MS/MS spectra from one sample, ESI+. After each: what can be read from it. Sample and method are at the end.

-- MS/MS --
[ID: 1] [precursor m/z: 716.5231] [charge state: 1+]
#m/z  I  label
575.5046  1.000  C37H67O4+
716.5189  0.272  precursor
576.5132  0.227
184.0722  0.220  C5H15NO4P+
97.1010  0.183  C7H13+
135.1175  0.183
83.0855  0.176  C6H11+
219.2125  0.166
109.1006  0.145  C8H13+
153.1624  0.110  C11H21+
128.0898  0.098
95.0858  0.096  C7H11+
147.0813  0.094
149.1351  0.089
428.0144  0.089
151.1451  0.087
449.0216  0.087
123.1174  0.084
633.2465  0.082
111.1173  0.077  C8H15+
282.2643  0.068
293.2461  0.066  C19H33O2+
308.3238  0.066
332.1331  0.066
576.0038  0.066
577.3311  0.066
138.1299  0.063
280.2502  0.063
Composition C39H75NO8P+; not identified further. Likely class: Glycerophospholipids. tR 1240 s.

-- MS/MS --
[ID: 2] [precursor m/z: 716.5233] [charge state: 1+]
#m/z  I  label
575.5026  1.000  C37H67O4+
576.5047  0.284
121.1012  0.180  C9H13+
716.5264  0.169  precursor
280.2655  0.145
135.1163  0.122  C10H15+
125.0015  0.120
237.2236  0.116
97.1025  0.110
577.5290  0.108
311.2524  0.106
109.1290  0.096
81.0709  0.094
95.0838  0.094
111.1176  0.094
198.9055  0.094
153.0182  0.088  C7H5O4+
184.0755  0.088  C12H10NO+
185.0769  0.088
289.1513  0.088
575.5865  0.088
308.2932  0.084  C20H38NO+
98.1051  0.075
238.2205  0.071
69.0683  0.061
655.1691  0.061
153.1293  0.059
295.2655  0.045
Composition C39H75NO8P+; not identified further. Likely class: Glycerophospholipids. tR 1250 s.

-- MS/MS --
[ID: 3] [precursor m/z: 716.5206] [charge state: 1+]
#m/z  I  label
575.5014  1.000  C37H67O4+
184.0731  0.600  C5H15NO4P+
576.5035  0.586
716.5283  0.493  precursor
121.1028  0.278
95.0852  0.253  C7H11+
149.1332  0.240
97.1021  0.226
83.0856  0.188  C6H11+
97.1213  0.153
137.8483  0.139
81.0683  0.134
122.9818  0.131
237.2168  0.131
93.0700  0.123  C7H9+
577.5164  0.123  C37H69O4+
109.0987  0.117
123.1187  0.114
135.1156  0.106  C10H15+
67.0530  0.101  C5H7+
205.0810  0.098
340.2910  0.093
107.0877  0.090
198.0855  0.087
96.0924  0.084
167.1456  0.084
185.0772  0.084
311.2572  0.084  C19H35O3+
Composition C39H75NO8P+; not identified further. Likely class: Glycerophospholipids. tR 1261 s.

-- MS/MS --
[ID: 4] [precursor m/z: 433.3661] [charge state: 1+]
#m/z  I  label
151.0746  1.000  C9H11O2+
152.0791  0.129
191.1051  0.124  C12H15O2+
192.1079  0.109
177.0909  0.087  C11H13O2+
83.0849  0.055  C6H11+
205.1201  0.051
123.0797  0.048  C8H11O+
153.0963  0.047
176.0758  0.043
404.3635  0.043
71.0858  0.039
87.1238  0.039
91.0570  0.039
111.0446  0.039
95.0854  0.038
410.1644  0.036
151.1106  0.034
207.0990  0.034
69.0704  0.034
122.9526  0.034
173.1463  0.034
415.3609  0.033
150.0684  0.032
151.0536  0.032
153.0785  0.032
294.8369  0.032
81.0691  0.029
Ion C28H49O3+, likely [M+H]+ of C28H48O3; structure open. Likely class: Prenol lipids. tR 1264 s.
Ranked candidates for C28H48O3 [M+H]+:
- 13'-Hydroxy-gamma-tocopherol, Cc1c(O)cc2c(c1C)OC(C)(CCCC(C)CCCC(C)CCCC(C)CO)CC2: 0.30
- Cc1cc(O)c(C)c2c1OC(C)(CCCC(C)CCCC(C)CCCC(C)CO)CC2 (in silico): 0.04
- something else: 0.66

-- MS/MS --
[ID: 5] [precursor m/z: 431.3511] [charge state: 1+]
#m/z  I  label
151.0753  1.000  C9H11O2+
191.1062  0.220  C12H15O2+
167.0701  0.144  C9H11O3+
205.1254  0.085
123.0782  0.084
99.0785  0.082
152.0802  0.071
151.1035  0.068
129.9687  0.055
207.1002  0.054  C12H15O3+
97.0993  0.053
138.9430  0.053
215.7921  0.048
261.1902  0.042
159.0817  0.041
190.0987  0.040
317.2994  0.040
150.0690  0.038
170.0259  0.038
121.0647  0.036
137.0736  0.036
363.2871  0.036
159.1164  0.034
177.0931  0.034
413.3696  0.034
165.0867  0.032
168.0744  0.032
291.2687  0.032
Composition C28H47O3+; not identified further. tR 1265 s.

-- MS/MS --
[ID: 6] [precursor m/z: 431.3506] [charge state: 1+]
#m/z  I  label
151.0752  1.000  C9H11O2+
191.1046  0.247
177.0910  0.203  C11H13O2+
95.0847  0.196  C7H11+
123.0784  0.134
205.1206  0.091  C13H17O2+
164.9288  0.085
152.0757  0.079
431.3524  0.074  precursor
93.0677  0.071
191.1801  0.070
178.0948  0.069
109.0984  0.066
135.0779  0.065
167.0699  0.064  C9H11O3+
192.1106  0.063
165.0877  0.062
163.1116  0.060  C11H15O+
69.0702  0.059  C5H9+
67.0555  0.058
125.1294  0.056
79.0524  0.055
161.0934  0.055
341.1621  0.053
153.0855  0.052
176.9800  0.051
175.1105  0.049  C12H15O+
149.0960  0.047  C10H13O+
Composition C28H47O3+; not identified further. tR 1267 s.

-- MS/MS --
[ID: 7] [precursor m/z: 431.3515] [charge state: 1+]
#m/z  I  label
151.0747  1.000  C9H11O2+
431.3478  0.250  precursor
191.1061  0.203  C12H15O2+
205.1243  0.148
167.0690  0.131  C9H11O3+
163.1108  0.096  C11H15O+
152.0784  0.083
177.0893  0.083
95.0845  0.073  C7H11+
123.0835  0.073
71.0851  0.070  C5H11+
133.0828  0.064
150.0999  0.063
175.1122  0.062
413.3416  0.059  C28H45O2+ (loss of H2O)
125.1223  0.058
203.1028  0.057
105.0699  0.056  C8H9+
177.1192  0.054
178.0970  0.054
169.0256  0.053
128.1239  0.052
162.0693  0.052
231.1561  0.052
258.9906  0.052
93.0706  0.051
159.0831  0.049
333.2355  0.049
Composition C28H47O3+; not identified further. tR 1268 s.

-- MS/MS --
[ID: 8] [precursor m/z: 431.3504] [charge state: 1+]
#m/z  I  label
151.0743  1.000  C9H11O2+
205.1258  0.191
431.3521  0.142  precursor
191.1081  0.141
165.0895  0.103  C10H13O2+
207.1037  0.097
152.0822  0.092
71.0852  0.080  C5H11+
177.0904  0.076  C11H13O2+
81.0686  0.074  C6H9+
95.0858  0.074  C7H11+
135.0806  0.073  C9H11O+
167.0729  0.072
123.0792  0.069  C8H11O+
137.0606  0.068
201.1305  0.066
179.0704  0.061  C10H11O3+
181.8979  0.061
137.1332  0.058
369.1352  0.058
69.0703  0.057  C5H9+
67.0551  0.055
215.1000  0.055
173.0938  0.053
193.0799  0.051
195.2115  0.051
137.0962  0.050  C9H13O+
189.0891  0.050
Composition C28H47O3+; not identified further. tR 1270 s.

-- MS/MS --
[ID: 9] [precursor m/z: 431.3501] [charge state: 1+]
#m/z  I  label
151.0747  1.000  C9H11O2+
191.1071  0.168  C12H15O2+
165.0910  0.138  C10H13O2+
177.0898  0.133  C11H13O2+
127.1463  0.100
95.0858  0.086  C7H11+
167.0689  0.082  C9H11O3+
69.0685  0.071
431.3525  0.068  precursor
162.0663  0.057
175.0759  0.056
205.1187  0.056
109.1036  0.053
145.1020  0.053
191.0064  0.053
135.0800  0.051  C9H11O+
142.0791  0.048
150.0990  0.048
139.0767  0.045
218.1222  0.045
121.0608  0.044
169.0294  0.044
347.2594  0.043
123.0803  0.042  C8H11O+
173.0996  0.042
176.0836  0.042
199.1487  0.042
291.2107  0.042
Composition C28H47O3+; not identified further. Likely class: Prenol lipids. tR 1270 s.

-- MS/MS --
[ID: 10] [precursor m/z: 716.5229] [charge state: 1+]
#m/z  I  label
575.5015  1.000  C37H67O4+
135.1160  0.520  C10H15+
576.5035  0.466
97.1026  0.391
716.5269  0.366  precursor
95.0856  0.364  C7H11+
184.0772  0.353
123.1158  0.264  C9H15+
577.5113  0.243
81.0699  0.237  C6H9+
111.1172  0.216  C8H15+
109.1013  0.178  C8H13+
85.1000  0.167  C6H13+
63.9555  0.162
339.2980  0.146
101.8600  0.143
177.1770  0.121
308.2899  0.121
311.2671  0.116
45.0528  0.113
247.2392  0.113
83.0867  0.111
155.0074  0.111
237.2155  0.111
71.0864  0.105
151.1476  0.105  C11H19+
73.0659  0.100
280.2664  0.097
Composition C39H75NO8P+; not identified further. Likely class: Glycerophospholipids. tR 1274 s.

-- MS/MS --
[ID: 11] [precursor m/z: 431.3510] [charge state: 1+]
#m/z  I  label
151.0742  1.000  C9H11O2+
191.1069  0.283  C12H15O2+
177.0905  0.114  C11H13O2+
152.0794  0.099
205.1231  0.084
95.0865  0.050
165.0890  0.045
163.1102  0.044
83.0853  0.030
192.1078  0.030
167.0690  0.030
413.3391  0.029
105.9585  0.028
123.0791  0.026
81.0720  0.023
206.1252  0.022
96.0916  0.021
Composition C28H47O3+; not identified further. Likely class: Prenol lipids. tR 1276 s.

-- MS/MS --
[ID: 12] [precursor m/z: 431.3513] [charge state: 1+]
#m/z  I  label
151.0752  1.000  C9H11O2+
191.1062  0.372  C12H15O2+
205.1225  0.145  C13H17O2+
152.0784  0.133
431.3460  0.104  precursor
177.0905  0.101  C11H13O2+
123.0793  0.072  C8H11O+
95.0856  0.064  C7H11+
192.1076  0.043
206.1258  0.041
203.1069  0.039
81.0705  0.031
109.1003  0.026
163.1086  0.026
97.1011  0.023
96.0880  0.023
217.1220  0.022
176.0817  0.022
91.0555  0.021
167.0743  0.021
166.0950  0.020
Tentative composition C28H47O3+. Likely class: Prenol lipids. tR 1279 s.

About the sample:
Organism or sample type: Nepenthes x ventrata
MS platform: Bruker Daltonics maXis series
Sample metadata: extract: polar (methanol buffer); material: leaf blade; method: concentrated injection, positive mode; treatment: untreated (no prey); time: 72 h
Study: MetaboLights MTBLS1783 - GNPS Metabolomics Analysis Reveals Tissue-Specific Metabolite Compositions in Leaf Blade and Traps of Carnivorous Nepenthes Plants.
